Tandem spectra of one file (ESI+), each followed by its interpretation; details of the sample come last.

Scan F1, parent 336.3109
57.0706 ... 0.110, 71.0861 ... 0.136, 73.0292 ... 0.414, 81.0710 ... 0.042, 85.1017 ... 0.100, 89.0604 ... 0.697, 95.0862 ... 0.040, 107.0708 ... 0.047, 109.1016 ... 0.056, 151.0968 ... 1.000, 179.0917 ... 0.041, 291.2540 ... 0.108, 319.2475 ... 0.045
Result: Triethylene Glycol Monododecyl Ether, CCCCCCCCCCCCOCCOCCOCCO or a close isomer (C18H38O4, [M+NH4]+). Likely class: Organooxygen compounds. Elutes at 24.2 min.
Peak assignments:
- 291.2540 C16H35O4+
- 151.0968 C6H15O4+
- 109.1016 C8H13+
- 107.0708 C4H11O3+
- 95.0862 C7H11+
- 85.1017 C6H13+
- 81.0710 C6H9+
- 73.0292 C3H5O2+
- 71.0861 C5H11+
- 57.0706 C4H9+
Ranked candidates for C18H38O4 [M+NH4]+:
- Triethylene Glycol Monododecyl Ether, CCCCCCCCCCCCOCCOCCOCCO: 0.44
- 2-[2-[2-(10-methylundecoxy)ethoxy]ethoxy]ethanol, CC(C)CCCCCCCCCOCCOCCOCCO: 0.03
- other: 0.53

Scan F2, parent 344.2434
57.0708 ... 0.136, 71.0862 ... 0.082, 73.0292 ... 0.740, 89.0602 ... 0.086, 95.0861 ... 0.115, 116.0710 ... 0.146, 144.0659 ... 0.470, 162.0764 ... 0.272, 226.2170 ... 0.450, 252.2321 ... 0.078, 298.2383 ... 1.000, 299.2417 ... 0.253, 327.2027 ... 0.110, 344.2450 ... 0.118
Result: Ion formula C18H34NO5+; adduct and structure open. Elutes at 23.4 min.
Peak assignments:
- 344.2450 C18H34NO5+ precursor
- 298.2383 C17H32NO3+
- 226.2170 C14H28NO+
- 162.0764 C6H12NO4+
- 144.0659 C6H10NO3+
- 116.0710 C5H10NO2+
- 95.0861 C7H11+
- 73.0292 C3H5O2+
- 71.0862 C5H11+
- 57.0708 C4H9+

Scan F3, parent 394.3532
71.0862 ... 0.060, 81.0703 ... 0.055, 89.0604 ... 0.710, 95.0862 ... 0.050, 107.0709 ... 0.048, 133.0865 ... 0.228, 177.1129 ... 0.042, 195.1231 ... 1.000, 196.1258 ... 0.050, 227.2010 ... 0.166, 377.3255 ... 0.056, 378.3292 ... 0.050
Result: Ion C21H48NO5+, likely [M+NH4]+ of C21H44O5; structure open. Likely class: Organooxygen compounds. Elutes at 23.9 min.
Peak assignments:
- 195.1231 C8H19O5+
- 107.0709 C4H11O3+
- 95.0862 C7H11+
- 81.0703 C6H9+
- 71.0862 C5H11+
Ranked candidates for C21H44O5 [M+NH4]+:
- 2-[2-[2-(2-tridecoxyethoxy)ethoxy]ethoxy]ethanol, CCCCCCCCCCCCCOCCOCCOCCOCCO: 0.09
- 2-[2-[2-(2-tridecan-7-yloxyethoxy)ethoxy]ethoxy]ethanol, CCCCCCC(CCCCCC)OCCOCCOCCOCCO: 0.06
- CCCCCCCCCCCC(C)OCCOCCOCCOCCO (in silico): 0.04
- other: 0.81

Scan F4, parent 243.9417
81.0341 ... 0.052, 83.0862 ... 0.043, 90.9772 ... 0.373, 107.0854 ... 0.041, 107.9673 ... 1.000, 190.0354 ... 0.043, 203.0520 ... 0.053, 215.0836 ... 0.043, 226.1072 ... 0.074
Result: No confident match or formula. Elutes at 23.5 min.

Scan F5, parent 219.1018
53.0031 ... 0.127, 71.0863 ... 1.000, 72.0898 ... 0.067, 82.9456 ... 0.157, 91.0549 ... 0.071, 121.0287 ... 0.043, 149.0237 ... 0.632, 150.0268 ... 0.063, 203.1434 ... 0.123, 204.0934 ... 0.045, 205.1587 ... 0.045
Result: Ion formula C13H15O3+; adduct and structure open. Likely class: Benzene and substituted derivatives. Elutes at 24.0 min.
Peak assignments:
- 149.0237 C8H5O3+
- 121.0287 C7H5O2+
- 91.0549 C7H7+
- 71.0863 C5H11+
- 53.0031 C3HO+

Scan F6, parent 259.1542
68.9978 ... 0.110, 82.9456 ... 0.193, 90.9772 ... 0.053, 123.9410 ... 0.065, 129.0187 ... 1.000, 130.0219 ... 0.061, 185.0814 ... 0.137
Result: Ion C13H23O5+, likely [M+H]+ of C13H22O5; structure open. Elutes at 24.3 min.
Peak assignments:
- 185.0814 C9H13O4+
- 129.0187 C5H5O4+
- 68.9978 C3HO2+
Ranked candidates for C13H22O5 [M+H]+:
- dibutyl 3-oxopentanedioate, CCCCOC(=O)CC(=O)CC(=O)OCCCC: 0.09
- dibutyl 2-acetylpropanedioate, CCCCOC(=O)C(C(C)=O)C(=O)OCCCC: 0.09
- other: 0.82

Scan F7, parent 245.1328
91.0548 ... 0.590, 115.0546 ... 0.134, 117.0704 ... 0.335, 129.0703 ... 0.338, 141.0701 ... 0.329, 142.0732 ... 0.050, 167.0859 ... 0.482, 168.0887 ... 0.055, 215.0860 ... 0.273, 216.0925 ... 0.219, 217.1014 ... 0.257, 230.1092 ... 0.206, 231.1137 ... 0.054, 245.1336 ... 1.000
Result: Ion formula C19H17+; adduct and structure open. Elutes at 23.7 min.
Peak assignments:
- 245.1336 C19H17+ precursor
- 230.1092 C18H14+•
- 217.1014 C17H13+
- 215.0860 C17H11+
- 167.0859 C13H11+
- 141.0701 C11H9+
- 129.0703 C10H9+
- 117.0704 C9H9+
- 115.0546 C9H7+
- 91.0548 C7H7+

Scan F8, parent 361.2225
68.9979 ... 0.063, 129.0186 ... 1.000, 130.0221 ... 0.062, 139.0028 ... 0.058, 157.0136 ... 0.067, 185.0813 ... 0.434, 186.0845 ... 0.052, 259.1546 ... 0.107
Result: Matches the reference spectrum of Tributyl citrate. Formula C18H32O7, ion [M+H]+, structure CCCCOC(=O)CC(O)(CC(=O)OCCCC)C(=O)OCCCC. Elutes at 23.4 min.
Peak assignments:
- 185.0813 C9H13O4+
- 157.0136 C6H5O5+
- 129.0186 C5H5O4+
- 68.9979 C3HO2+

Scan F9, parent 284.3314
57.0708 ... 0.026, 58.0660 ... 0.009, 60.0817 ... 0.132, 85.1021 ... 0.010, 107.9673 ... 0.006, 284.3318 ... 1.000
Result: Ion C19H42N+, likely [M]+ of C19H42N; structure open. Elutes at 23.7 min.
Peak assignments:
- 284.3318 C19H42N+ precursor
- 85.1021 C6H13+
- 60.0817 C3H10N+
- 58.0660 C3H8N+
- 57.0708 C4H9+
Ranked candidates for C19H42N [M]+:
- cetrimonium, CCCCCCCCCCCCCCCC[N+](C)(C)C: 0.17
- other: 0.83

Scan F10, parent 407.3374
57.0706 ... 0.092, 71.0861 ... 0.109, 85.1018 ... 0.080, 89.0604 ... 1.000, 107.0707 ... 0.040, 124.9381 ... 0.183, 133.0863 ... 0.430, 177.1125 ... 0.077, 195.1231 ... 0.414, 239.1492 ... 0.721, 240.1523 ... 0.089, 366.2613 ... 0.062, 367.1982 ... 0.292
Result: C22H46O6, [M+H]+: Laureth-5 or an isomer (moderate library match). CCCCCCCCCCCCOCCOCCOCCOCCOCCO Branching and double-bond position are not determined by this spectrum. Elutes at 24.2 min.
Peak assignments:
- 239.1492 C10H23O6+
- 195.1231 C8H19O5+
- 85.1018 C6H13+
- 71.0861 C5H11+
- 57.0706 C4H9+

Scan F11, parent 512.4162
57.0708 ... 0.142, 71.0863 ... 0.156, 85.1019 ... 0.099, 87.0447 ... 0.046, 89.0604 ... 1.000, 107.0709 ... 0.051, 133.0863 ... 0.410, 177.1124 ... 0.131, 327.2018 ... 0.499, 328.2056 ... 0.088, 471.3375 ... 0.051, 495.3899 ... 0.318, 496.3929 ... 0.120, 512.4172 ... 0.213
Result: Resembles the [M+NH4]+ spectrum of Polidocanol (CCCCCCCCCCCCOCCOCCOCCOCCOCCOCCOCCOCCOCCO, m/z 600.4681); the precursor differs by -C4H8O2. (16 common, 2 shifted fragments) Formula C26H54O8, [M+NH4]+. The formula is firmer than the structure. Elutes at 24.4 min.
Peak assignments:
- 512.4172 C26H58NO8+ precursor
- 495.3899 C26H55O8+
- 327.2018 C14H31O8+
- 177.1124 C8H17O4+
- 133.0863 C6H13O3+
- 107.0709 C4H11O3+
- 89.0604 C4H9O2+
- 87.0447 C4H7O2+
- 85.1019 C6H13+
- 71.0863 C5H11+
- 57.0708 C4H9+

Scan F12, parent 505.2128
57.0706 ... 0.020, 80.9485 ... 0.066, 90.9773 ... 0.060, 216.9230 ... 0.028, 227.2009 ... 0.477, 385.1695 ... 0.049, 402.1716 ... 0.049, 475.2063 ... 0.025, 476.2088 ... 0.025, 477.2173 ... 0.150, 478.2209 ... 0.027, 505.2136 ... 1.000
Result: No annotation. Elutes at 23.4 min.

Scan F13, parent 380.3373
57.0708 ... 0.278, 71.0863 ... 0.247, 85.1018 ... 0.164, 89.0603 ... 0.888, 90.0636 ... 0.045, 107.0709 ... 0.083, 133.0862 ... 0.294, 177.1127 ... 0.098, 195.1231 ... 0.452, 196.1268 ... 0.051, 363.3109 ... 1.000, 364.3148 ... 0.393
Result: 3,6,9,12-Tetraoxatetracosan-1-ol, CCCCCCCCCCCCOCCOCCOCCOCCO or a close isomer (C20H42O5, [M+NH4]+). Likely class: Organooxygen compounds. Elutes at 24.5 min.
Peak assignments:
- 363.3109 C20H43O5+
- 195.1231 C8H19O5+
- 107.0709 C4H11O3+
- 85.1018 C6H13+
- 71.0863 C5H11+
- 57.0708 C4H9+
Ranked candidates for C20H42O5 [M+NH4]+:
- 3,6,9,12-Tetraoxatetracosan-1-ol, CCCCCCCCCCCCOCCOCCOCCOCCO: 0.38
- 2-[2-[2-[2-(9-methylundecoxy)ethoxy]ethoxy]ethoxy]ethanol, CCC(C)CCCCCCCCOCCOCCOCCOCCO: 0.03
- 2-[2-[2-[2-(10-methylundecoxy)ethoxy]ethoxy]ethoxy]ethanol, CC(C)CCCCCCCCCOCCOCCOCCOCCO: 0.03
- other: 0.56

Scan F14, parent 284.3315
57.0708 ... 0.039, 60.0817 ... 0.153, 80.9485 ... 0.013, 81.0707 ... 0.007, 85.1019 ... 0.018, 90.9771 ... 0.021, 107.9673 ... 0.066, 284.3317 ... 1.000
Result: Ion C19H42N+, likely [M]+ of C19H42N; structure open. Likely class: Organonitrogen compounds. Elutes at 24.5 min.
Peak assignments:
- 284.3317 C19H42N+ precursor
- 85.1019 C6H13+
- 60.0817 C3H10N+
- 57.0708 C4H9+
Ranked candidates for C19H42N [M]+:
- cetrimonium, CCCCCCCCCCCCCCCC[N+](C)(C)C: 0.30
- trimethyl(4,8,12-trimethyltridecyl)azanium, CC(C)CCCC(C)CCCC(C)CCC[N+](C)(C)C: 0.07
- other: 0.63

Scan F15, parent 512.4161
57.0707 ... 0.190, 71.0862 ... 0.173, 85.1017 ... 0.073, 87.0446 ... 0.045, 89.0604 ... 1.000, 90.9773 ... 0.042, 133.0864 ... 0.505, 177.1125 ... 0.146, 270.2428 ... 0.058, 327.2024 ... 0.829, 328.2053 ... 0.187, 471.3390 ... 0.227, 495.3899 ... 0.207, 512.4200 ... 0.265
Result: Ion C26H58NO8+, likely [M+NH4]+ of C26H54O8; structure open. Elutes at 23.7 min.
Peak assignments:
- 512.4200 C26H58NO8+ precursor
- 495.3899 C26H55O8+
- 327.2024 C14H31O8+
- 177.1125 C8H17O4+
- 133.0864 C6H13O3+
- 89.0604 C4H9O2+
- 87.0446 C4H7O2+
- 85.1017 C6H13+
- 71.0862 C5H11+
- 57.0707 C4H9+
Ranked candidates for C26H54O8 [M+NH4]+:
- Dodecylheptaglycol, CCCCCCCCCCCCOCCOCCOCCOCCOCCOCCOCCO: 0.30
- CCCCCCCCCCC(C)OCCOCCOCCOCCOCCOCCOCCO (in silico): 0.05
- other: 0.65

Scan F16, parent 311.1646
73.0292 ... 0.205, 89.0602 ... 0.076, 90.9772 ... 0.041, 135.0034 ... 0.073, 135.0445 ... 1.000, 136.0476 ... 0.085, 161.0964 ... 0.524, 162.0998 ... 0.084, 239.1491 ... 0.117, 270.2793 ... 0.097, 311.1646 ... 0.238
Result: Formula C20H22O3, ion [M+H]+. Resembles Avobenzone (COc1ccc(C(=O)CC(=O)c2ccc(C(C)(C)C)cc2)cc1) but not peak for peak; possibly an isomer. Elutes at 24.5 min.
Peak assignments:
- 311.1646 C20H23O3+ precursor
- 161.0964 C11H13O+
- 135.0445 C8H7O2+
- 73.0292 C3H5O2+

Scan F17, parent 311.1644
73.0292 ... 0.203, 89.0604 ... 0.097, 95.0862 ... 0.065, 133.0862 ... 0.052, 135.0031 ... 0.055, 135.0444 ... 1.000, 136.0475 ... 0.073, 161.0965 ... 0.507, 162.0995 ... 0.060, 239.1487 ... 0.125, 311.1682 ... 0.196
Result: Formula C20H22O3, ion [M+H]+. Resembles Avobenzone (COc1ccc(C(=O)CC(=O)c2ccc(C(C)(C)C)cc2)cc1) but not peak for peak; possibly an isomer. Elutes at 23.7 min.
Peak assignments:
- 311.1682 C20H23O3+ precursor
- 161.0965 C11H13O+
- 135.0444 C8H7O2+
- 73.0292 C3H5O2+

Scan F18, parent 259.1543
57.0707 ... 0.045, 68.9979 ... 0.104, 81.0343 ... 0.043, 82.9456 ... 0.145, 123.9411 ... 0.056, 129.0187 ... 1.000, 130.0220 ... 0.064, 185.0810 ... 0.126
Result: Ion C13H23O5+, likely [M+H]+ of C13H22O5; structure open. Elutes at 23.5 min.
Peak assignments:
- 185.0810 C9H13O4+
- 129.0187 C5H5O4+
- 81.0343 C5H5O+
- 68.9979 C3HO2+
- 57.0707 C4H9+
Ranked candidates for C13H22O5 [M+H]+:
- dibutyl 3-oxopentanedioate, CCCCOC(=O)CC(=O)CC(=O)OCCCC: 0.08
- dibutyl 2-acetylpropanedioate, CCCCOC(=O)C(C(C)=O)C(=O)OCCCC: 0.08
- other: 0.84

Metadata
Species: Cyrtopodium glutiniferum
Instrument: Q Exactive Plus
Preparation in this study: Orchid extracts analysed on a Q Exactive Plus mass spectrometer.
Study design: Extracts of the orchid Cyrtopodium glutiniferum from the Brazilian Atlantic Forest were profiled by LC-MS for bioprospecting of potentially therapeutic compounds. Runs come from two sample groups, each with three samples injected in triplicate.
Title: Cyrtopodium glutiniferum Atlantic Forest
